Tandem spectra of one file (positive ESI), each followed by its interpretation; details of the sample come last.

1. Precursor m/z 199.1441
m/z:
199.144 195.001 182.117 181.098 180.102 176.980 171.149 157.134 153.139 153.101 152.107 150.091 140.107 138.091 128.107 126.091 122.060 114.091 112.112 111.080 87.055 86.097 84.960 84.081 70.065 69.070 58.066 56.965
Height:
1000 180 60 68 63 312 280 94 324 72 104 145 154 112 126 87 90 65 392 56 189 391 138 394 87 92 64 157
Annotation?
Ion formula probably C10H19N2O2+. Confidence 0.78. It comes off at 0.9 min.
Peak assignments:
  58.066 C3H8N+
  69.070 C5H9+
  70.065 C4H8N+
  84.081 C5H10N+
  86.097 C5H12N+
  87.055 C3H7N2O+
  111.080 C7H11O+
  112.112 C7H14N+
  114.091 C6H12NO+
  122.060 C7H8NO+
  126.091 C7H12NO+
  128.107 C7H14NO+
  138.091 C8H12NO+
  140.107 C8H14NO+
  150.091 C9H12NO+
  152.107 C9H14NO+
  153.101 C8H13N2O+
  153.139 C9H17N2+
  157.134 C8H17N2O+
  171.149 C9H19N2O+
  182.117 C10H16NO2+
  199.144 precursor

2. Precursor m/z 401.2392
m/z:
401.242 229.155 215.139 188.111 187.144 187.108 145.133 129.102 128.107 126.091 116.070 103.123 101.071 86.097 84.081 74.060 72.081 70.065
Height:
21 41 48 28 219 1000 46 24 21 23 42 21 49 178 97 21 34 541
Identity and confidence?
Likely formula C18H32N4O6 ([M+H]+, ion C18H33N4O6+). Likely class: Polypeptides. Confidence 0.97. It comes off at 1.0 min.
Peak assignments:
  70.065 C4H8N+
  84.081 C5H10N+
  86.097 C5H12N+
  101.071 C4H9N2O+
  116.070 C5H10NO2+
  145.133 C7H17N2O+
  187.108 C8H15N2O3+
  187.144 C9H19N2O2+
  215.139 C10H19N2O3+
  229.155 C11H21N2O3+
  401.242 precursor
Candidates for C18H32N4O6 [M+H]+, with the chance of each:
  8% CCC(C)C(NC(=O)C(N)C(C)O)C(=O)N1CCCC1C(=O)NC(C)C(=O)O (in silico)
  6% CC(C)CC(NC(=O)C(N)C(C)O)C(=O)N1CCCC1C(=O)NC(C)C(=O)O (in silico)
  86% not listed

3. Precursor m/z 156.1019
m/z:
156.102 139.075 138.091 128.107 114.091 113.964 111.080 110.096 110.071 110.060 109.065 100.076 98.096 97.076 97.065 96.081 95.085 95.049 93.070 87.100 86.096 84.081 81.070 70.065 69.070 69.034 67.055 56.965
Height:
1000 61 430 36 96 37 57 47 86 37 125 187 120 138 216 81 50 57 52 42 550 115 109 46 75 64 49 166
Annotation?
The ion is C8H14NO2+. Confidence 1.00. It comes off at 1.0 min.
Peak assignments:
  67.055 C5H7+
  69.034 C4H5O+
  69.070 C5H9+
  70.065 C4H8N+
  81.070 C6H9+
  84.081 C5H10N+
  86.096 C5H12N+
  93.070 C7H9+
  95.049 C6H7O+
  95.085 C7H11+
  96.081 C6H10N+
  97.065 C6H9O+
  98.096 C6H12N+
  100.076 C5H10NO+
  109.065 C7H9O+
  110.060 C6H8NO+
  110.096 C7H12N+
  111.080 C7H11O+
  114.091 C6H12NO+
  128.107 C7H14NO+
  138.091 C8H12NO+
  139.075 C8H11O2+
  156.102 precursor
Candidates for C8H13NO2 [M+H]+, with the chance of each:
  14% Bemegride, CCC1(C)CC(=O)NC(=O)C1
  86% not listed

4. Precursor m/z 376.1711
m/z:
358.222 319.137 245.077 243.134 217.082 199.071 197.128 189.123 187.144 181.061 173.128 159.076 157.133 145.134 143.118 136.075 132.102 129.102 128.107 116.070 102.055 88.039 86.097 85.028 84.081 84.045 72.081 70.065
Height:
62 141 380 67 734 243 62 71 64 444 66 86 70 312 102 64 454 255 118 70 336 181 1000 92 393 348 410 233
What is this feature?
Likely formula C15H25N3O8 ([M+H]+, ion C15H26N3O8+). Likely class: Polypeptides. Confidence 0.94. It comes off at 1.0 min.
Peak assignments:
  70.065 C4H8N+
  72.081 C4H10N+
  84.045 C4H6NO+
  84.081 C5H10N+
  85.028 C4H5O2+
  86.097 C5H12N+
  88.039 C3H6NO2+
  102.055 C4H8NO2+
  116.070 C5H10NO2+
  128.107 C7H14NO+
  129.102 C6H13N2O+
  132.102 C6H14NO2+
  136.075 C8H10NO+
  143.118 C7H15N2O+
  145.134 C7H17N2O+
  157.133 C8H17N2O+
  159.076 C6H11N2O3+
  173.128 C8H17N2O2+
  181.061 C8H9N2O3+
  187.144 C9H19N2O2+
  189.123 C8H17N2O3+
  197.128 C10H17N2O2+
  199.071 C8H11N2O4+
  217.082 C8H13N2O5+
  243.134 C11H19N2O4+
  245.077 C9H13N2O6+
  319.137 C12H21N3O7+•
Candidates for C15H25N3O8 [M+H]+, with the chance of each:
  10% Asp-Glu-Leu, CC(C)CC(NC(=O)C(CCC(=O)O)NC(=O)C(N)CC(=O)O)C(=O)O
  7% Asp-Glu-Ile, CCC(C)C(NC(=O)C(CCC(=O)O)NC(=O)C(N)CC(=O)O)C(=O)O
  4% Glu-Asp-Ile, CCC(C)C(NC(=O)C(CC(=O)O)NC(=O)C(N)CCC(=O)O)C(=O)O
  79% not listed

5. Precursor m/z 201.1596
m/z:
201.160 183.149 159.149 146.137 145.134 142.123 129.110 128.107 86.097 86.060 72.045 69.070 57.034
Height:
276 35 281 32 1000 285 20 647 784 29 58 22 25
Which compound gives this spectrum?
Level 2: C10H20N2O2 | [M+H]+ | CCC(=O)NCCCCCNC(C)=O. It comes off at 1.1 min.
Peak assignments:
  57.034 C3H5O+
  69.070 C5H9+
  72.045 C3H6NO+
  86.060 C4H8NO+
  86.097 C5H12N+
  128.107 C7H14NO+
  142.123 C8H16NO+ (*CCCCCNC(=O)CC)
  145.134 C7H17N2O+ (*NCCCCCNC(C)=O)
  159.149 C8H19N2O+
  183.149 C10H19N2O+
  201.160 precursor

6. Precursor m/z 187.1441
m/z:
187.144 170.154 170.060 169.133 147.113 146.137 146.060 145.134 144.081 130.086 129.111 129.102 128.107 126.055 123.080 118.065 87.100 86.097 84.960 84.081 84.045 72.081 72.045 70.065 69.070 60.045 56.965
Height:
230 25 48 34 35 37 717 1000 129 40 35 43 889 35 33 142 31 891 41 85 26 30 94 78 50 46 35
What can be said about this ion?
Likely formula C9H18N2O2 ([M+H]+, ion C9H19N2O2+). Likely class: Carboxylic acids and derivatives. Confidence 0.94. It comes off at 1.1 min.
Peak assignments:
  60.045 C2H6NO+
  69.070 C5H9+
  70.065 C4H8N+
  72.045 C3H6NO+
  84.081 C5H10N+
  86.097 C5H12N+
  128.107 C7H14NO+
  129.102 C6H13N2O+
  145.134 C7H17N2O+
  187.144 precursor
Candidates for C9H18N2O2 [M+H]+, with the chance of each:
  10% N-(5-acetamidopentyl)acetamide, CC(=O)NCCCCCNC(C)=O
  5% N-(4-acetamidobutyl)propanamide, CCC(=O)NCCCCNC(C)=O (in silico)
  85% not listed

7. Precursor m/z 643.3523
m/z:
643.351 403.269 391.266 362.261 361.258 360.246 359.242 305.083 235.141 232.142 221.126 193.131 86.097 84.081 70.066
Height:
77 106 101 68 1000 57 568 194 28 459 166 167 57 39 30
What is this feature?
Unknown. It comes off at 1.1 min.

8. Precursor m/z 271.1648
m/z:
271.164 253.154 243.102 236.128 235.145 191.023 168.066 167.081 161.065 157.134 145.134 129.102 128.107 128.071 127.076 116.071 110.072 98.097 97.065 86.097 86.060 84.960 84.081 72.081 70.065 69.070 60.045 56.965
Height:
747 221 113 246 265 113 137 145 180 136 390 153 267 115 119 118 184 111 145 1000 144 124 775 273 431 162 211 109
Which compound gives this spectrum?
Ion formula probably C13H23N2O4+. Another ion of the same compound would help confirm this. Confidence 0.80. It comes off at 1.2 min.
Peak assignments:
  60.045 C2H6NO+
  69.070 C5H9+
  70.065 C4H8N+
  72.081 C4H10N+
  84.081 C5H10N+
  86.060 C4H8NO+
  86.097 C5H12N+
  97.065 C6H9O+
  98.097 C6H12N+
  116.071 C5H10NO2+
  127.076 C7H11O2+
  128.071 C6H10NO2+
  128.107 C7H14NO+
  129.102 C6H13N2O+
  145.134 C7H17N2O+
  157.134 C8H17N2O+
  167.081 C8H11N2O2+
  168.066 C8H10NO3+
  235.145 C13H19N2O2+
  236.128 C13H18NO3+
  253.154 C13H21N2O3+
  271.164 precursor

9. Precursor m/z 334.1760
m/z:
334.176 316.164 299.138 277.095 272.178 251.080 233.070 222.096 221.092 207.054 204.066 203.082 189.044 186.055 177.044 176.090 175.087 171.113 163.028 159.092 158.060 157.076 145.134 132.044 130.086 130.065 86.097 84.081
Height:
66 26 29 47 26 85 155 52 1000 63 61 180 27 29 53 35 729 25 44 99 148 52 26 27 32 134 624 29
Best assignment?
Likely formula C17H23N3O4 ([M+H]+, ion C17H24N3O4+). Confidence 0.95. It comes off at 1.2 min.
Peak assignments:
  86.097 C5H12N+
  130.065 C9H8N+
  157.076 C10H9N2+
  158.060 C10H8NO+
  159.092 C10H11N2+
  175.087 C10H11N2O+
  203.082 C11H11N2O2+
  204.066 C11H10NO3+
  221.092 C11H13N2O3+
  334.176 precursor
Candidates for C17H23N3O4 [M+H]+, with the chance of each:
  11% CC(C)CC(N)C(=O)NC(CC1C(=O)Nc2ccccc21)C(=O)O (in silico)
  89% not listed

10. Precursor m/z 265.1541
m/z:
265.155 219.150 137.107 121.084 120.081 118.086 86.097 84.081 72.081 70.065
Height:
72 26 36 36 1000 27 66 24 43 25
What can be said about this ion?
[M+H]+ of Phenylalanylvaline (C14H20N2O3); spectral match. C(=O)(O)C(NC(=O)C(N)Cc1ccccc1)C(C)C. Class: Organic acids and derivatives / Carboxylic acids and derivatives. It comes off at 1.2 min.
Peak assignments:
  70.065 C4H8N+
  72.081 C4H10N+ valine immonium
  84.081 C5H10N+
  86.097 C5H12N+
  118.086 C5H12NO2+ (*NC(C(=O)O)C(C)C)
  120.081 C8H10N+ phenylalanine immonium
  219.150 C13H19N2O+
  265.155 precursor

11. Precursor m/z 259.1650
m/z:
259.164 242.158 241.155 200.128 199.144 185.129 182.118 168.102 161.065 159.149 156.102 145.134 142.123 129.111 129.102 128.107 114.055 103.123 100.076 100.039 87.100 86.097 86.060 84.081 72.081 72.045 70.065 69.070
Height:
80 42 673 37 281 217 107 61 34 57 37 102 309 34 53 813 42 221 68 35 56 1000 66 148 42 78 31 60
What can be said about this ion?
Likely formula C12H22N2O4 ([M+H]+, ion C12H23N2O4+). Likely class: Carboxylic acids and derivatives. Confidence 0.97. It comes off at 1.2 min.
Peak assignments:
  69.070 C5H9+
  72.045 C3H6NO+
  72.081 C4H10N+
  84.081 C5H10N+
  86.060 C4H8NO+
  86.097 C5H12N+
  100.076 C5H10NO+
  103.123 C5H15N2+
  114.055 C5H8NO2+
  128.107 C7H14NO+
  129.102 C6H13N2O+
  142.123 C8H16NO+
  145.134 C7H17N2O+
  159.149 C8H19N2O+
  168.102 C9H14NO2+
  182.118 C10H16NO2+
  185.129 C9H17N2O2+
  199.144 C10H19N2O2+
  241.155 C12H21N2O3+
  259.164 precursor
Candidates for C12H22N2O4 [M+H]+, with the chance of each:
  19% CCC(=O)NCCCCCNC(=O)CCC(=O)O (in silico)
  81% not listed

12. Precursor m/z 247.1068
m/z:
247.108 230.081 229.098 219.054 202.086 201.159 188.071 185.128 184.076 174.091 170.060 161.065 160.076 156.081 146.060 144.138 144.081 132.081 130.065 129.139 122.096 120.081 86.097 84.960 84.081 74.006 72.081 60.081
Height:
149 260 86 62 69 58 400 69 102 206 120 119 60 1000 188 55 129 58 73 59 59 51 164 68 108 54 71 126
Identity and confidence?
Likely formula C13H14N2O3 ([M+H]+, ion C13H15N2O3+). Confidence 0.91. It comes off at 1.3 min.
Peak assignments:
  60.081 C3H10N+
  72.081 C4H10N+
  84.081 C5H10N+
  120.081 C8H10N+
  122.096 C8H12N+
  130.065 C9H8N+
  132.081 C9H10N+
  144.081 C10H10N+
  146.060 C9H8NO+
  156.081 C11H10N+
  160.076 C10H10NO+
  170.060 C11H8NO+
  174.091 C11H12NO+
  184.076 C12H10NO+
  188.071 C11H10NO2+
  202.086 C12H12NO2+
  229.098 C13H13N2O2+
  230.081 C13H12NO3+
  247.108 precursor
Candidates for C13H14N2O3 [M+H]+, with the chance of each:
  43% O=C(O)C1Cc2c([nH]c3ccccc23)C(CO)N1
  4% 2-amino-5-(1H-indol-3-yl)-4-oxopentanoic acid, NC(CC(=O)Cc1c[nH]c2ccccc12)C(=O)O
  53% not listed

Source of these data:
Sample origin: Homo sapiens
MS platform: Q Exactive
Study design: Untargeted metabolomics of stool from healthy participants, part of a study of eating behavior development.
Extract: ethanol-water (9:1)
Method: C18 RP-UHPLC, Q Exactive, positive mode
Material: stool
Clinical group: healthy
Dataset: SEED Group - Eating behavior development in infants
